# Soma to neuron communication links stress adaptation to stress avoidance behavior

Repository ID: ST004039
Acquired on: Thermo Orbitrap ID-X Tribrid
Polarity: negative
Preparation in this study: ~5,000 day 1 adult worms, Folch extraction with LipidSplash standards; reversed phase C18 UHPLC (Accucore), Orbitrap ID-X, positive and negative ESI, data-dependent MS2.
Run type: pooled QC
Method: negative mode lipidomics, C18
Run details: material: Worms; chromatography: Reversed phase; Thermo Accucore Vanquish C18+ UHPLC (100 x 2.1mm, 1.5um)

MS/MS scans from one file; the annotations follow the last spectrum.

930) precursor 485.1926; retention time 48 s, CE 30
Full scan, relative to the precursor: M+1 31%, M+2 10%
picco 59.014: 276 = C2H3O2-
picco 141.017: 92 = C4H4F3O2-
picco 164.072: 1000 = C9H10NO2-
picco 327.115: 55 = C20H20ClO2- (loss of C3H9F3N4)
picco 374.708: 44
1135) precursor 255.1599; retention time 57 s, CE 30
picco 59.013: 529 = C2H3O2- (loss of C12H20O2)
picco 87.009: 372 = C3H3O3- (loss of C11H20O)
picco 91.003: 381
picco 212.074: 337
picco 255.160: 1000 = C14H23O4- precursor
1153) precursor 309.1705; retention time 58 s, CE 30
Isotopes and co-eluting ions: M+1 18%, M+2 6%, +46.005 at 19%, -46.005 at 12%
picco 59.014: 170 = C2H3O2-
picco 99.009: 1000 = C4H3O3-
picco 152.084: 121 = C9H12O2-•
picco 167.108: 63 = C10H15O2- (loss of C7H10O3)
picco 179.108: 67 = C11H15O2- (loss of C6H10O3)
picco 208.111: 59
picco 209.155: 727 = C13H21O2- (loss of C4H4O3)
picco 247.170: 72 = C16H23O2- (loss of CH2O3)
picco 265.181: 110 = C16H25O3- (loss of CO2)
picco 309.171: 242 = C17H25O5- precursor
1258) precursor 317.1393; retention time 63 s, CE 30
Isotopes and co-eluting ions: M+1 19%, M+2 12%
picco 59.014: 380 = C2H3O2-
picco 73.029: 46 = C3H5O2-
picco 85.091: 44
picco 87.009: 88 = C3H3O3-
picco 99.045: 105 = C5H7O2-
picco 143.072: 50 = C7H11O3- (loss of C11H10O2)
picco 229.160: 1000 = C16H21O- (loss of C2O4)
picco 229.189: 55
picco 235.975: 58
picco 273.150: 324 = C17H21O3- (loss of CO2)
1278) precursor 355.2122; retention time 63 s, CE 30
picco 59.014: 1000 = C2H3O2-
picco 67.032: 481
picco 287.856: 449

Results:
930 (485.1926): Formula only (level 4): C23H30ClF3N4O2, [M-H]-.
1135 (255.1599): Composition C14H23O4-; not identified further. Confidence 0.96.
1153 (309.1705): Tentative composition C17H25O5-.
1258 (317.1393): Tentative composition C18H21O5-. Confidence 0.85.
1278 (355.2122): Composition C19H31O6-; not identified further.
